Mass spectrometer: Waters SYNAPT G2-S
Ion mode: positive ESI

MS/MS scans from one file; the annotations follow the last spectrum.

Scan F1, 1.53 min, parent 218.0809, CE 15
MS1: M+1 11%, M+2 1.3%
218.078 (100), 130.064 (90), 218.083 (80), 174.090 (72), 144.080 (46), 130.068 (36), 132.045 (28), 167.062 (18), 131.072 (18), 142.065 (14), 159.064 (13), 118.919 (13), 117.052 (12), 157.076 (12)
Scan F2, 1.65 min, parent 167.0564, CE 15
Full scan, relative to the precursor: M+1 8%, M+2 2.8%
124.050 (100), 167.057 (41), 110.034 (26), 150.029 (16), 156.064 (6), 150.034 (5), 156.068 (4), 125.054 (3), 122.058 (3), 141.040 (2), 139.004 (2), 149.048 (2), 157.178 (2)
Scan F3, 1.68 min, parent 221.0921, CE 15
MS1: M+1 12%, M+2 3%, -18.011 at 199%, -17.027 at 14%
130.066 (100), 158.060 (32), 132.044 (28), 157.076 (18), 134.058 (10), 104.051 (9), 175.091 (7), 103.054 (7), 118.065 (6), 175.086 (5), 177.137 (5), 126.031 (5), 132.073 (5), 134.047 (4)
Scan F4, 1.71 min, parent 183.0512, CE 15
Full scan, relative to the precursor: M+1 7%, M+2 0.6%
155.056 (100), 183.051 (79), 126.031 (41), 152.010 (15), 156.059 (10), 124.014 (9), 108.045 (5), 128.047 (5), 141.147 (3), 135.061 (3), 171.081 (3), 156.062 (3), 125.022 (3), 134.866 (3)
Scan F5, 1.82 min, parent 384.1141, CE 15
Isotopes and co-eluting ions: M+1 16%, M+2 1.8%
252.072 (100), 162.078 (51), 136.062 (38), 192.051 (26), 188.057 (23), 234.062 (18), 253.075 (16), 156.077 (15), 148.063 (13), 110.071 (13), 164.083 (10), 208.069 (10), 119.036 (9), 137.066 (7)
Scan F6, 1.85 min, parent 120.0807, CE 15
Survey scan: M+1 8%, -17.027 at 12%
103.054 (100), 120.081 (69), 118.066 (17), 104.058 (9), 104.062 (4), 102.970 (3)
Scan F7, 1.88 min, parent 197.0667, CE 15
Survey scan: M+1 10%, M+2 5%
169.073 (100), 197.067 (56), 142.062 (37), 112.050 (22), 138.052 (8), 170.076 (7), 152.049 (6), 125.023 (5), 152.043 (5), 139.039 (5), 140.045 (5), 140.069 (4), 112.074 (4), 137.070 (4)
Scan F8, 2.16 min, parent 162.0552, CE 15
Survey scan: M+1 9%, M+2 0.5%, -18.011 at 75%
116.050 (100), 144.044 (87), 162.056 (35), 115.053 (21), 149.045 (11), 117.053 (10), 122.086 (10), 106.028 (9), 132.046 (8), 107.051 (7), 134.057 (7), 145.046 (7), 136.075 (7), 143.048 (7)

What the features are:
F1 (218.0809): Ion formula C12H12NO3+; adduct and structure open.
F2 (167.0564): Likely formula C6H6N4O2 ([M+H]+, ion C6H7N4O2+).
Possible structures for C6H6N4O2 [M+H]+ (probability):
  7-methylxanthine, Cn1cnc2nc(O)nc(O)c21, p=12%
  Cn1c(O)nc(O)c2ncnc1-2 (in silico), p=5%
  not listed, p=83%
F3 (221.0921): Likely formula C11H12N2O3 ([M+H]+, ion C11H13N2O3+). Likely class: Indoles and derivatives.
Possible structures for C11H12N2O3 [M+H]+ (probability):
  Oxindolylalanine, NC(CC1C(=O)Nc2ccccc21)C(=O)O, p=39%
  2-amino-3-(3-hydroxyindol-3-yl)propanoic acid, NC(CC1(O)C=Nc2ccccc21)C(=O)O, p=5%
  2-(3-amino-2-oxo-3,4-dihydro-1H-quinolin-4-yl)acetic acid, NC1C(=O)Nc2ccccc2C1CC(=O)O, p=4%
  NC1CC2(O)C(O)c3ccccc3N2C1=O (in silico), p=3%
  not listed, p=49%
F4 (183.0512): Likely formula C6H6N4O3 ([M+H]+, ion C6H7N4O3+).
Possible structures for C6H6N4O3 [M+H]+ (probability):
  1-methyluric acid, Cn1c(=O)[nH]c2[nH]c(=O)[nH]c2c1=O, p=36%
  3-methyl-4,9-dihydropurine-2,6,8-trione, CN1C(=O)NC(=O)C2=NC(=O)NC21, p=28%
  CN1C(=O)NC(=N)C(=NC=O)C1=O, p=17%
  2-methoxy-7,9-dihydro-1H-purine-6,8-dione, COc1nc2[nH]c(=O)[nH]c2c(=O)[nH]1, p=8%
  not listed, p=11%
F5 (384.1141): Level 3: C14H17N5O8 | [M+H]+ | S-N6-succinyladenosine or isomer | O=C(O)CC(Nc1ncnc2c1ncn2C1OC(CO)C(O)C1O)C(=O)O
F6 (120.0807): Ion formula C8H10N+; adduct and structure open.
F7 (197.0667): Likely formula C7H8N4O3 ([M+H]+, ion C7H9N4O3+). Likely class: Imidazopyrimidines.
Possible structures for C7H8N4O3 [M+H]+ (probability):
  1,3-dimethyluric acid, Cn1c(=O)c2[nH]c(=O)[nH]c2n(C)c1=O, p=24%
  1,9-dimethyluric acid, Cn1c(=O)[nH]c2c([nH]c(=O)n2C)c1=O, p=6%
  6,8-dihydroxy-3,7-dimethylpurin-2-one, Cn1c(=O)[nH]c(=O)c2c1[nH]c(=O)n2C, p=6%
  Cn1c(=O)[nH]c(=O)c2[nH]c(=O)n(C)c21, p=5%
  1,7-dimethyluric acid, Cn1c(=O)[nH]c2[nH]c(=O)n(C)c2c1=O, p=4%
  not listed, p=55%
F8 (162.0552): Ion formula C9H8NO2+; adduct and structure open. May be an in-source fragment.
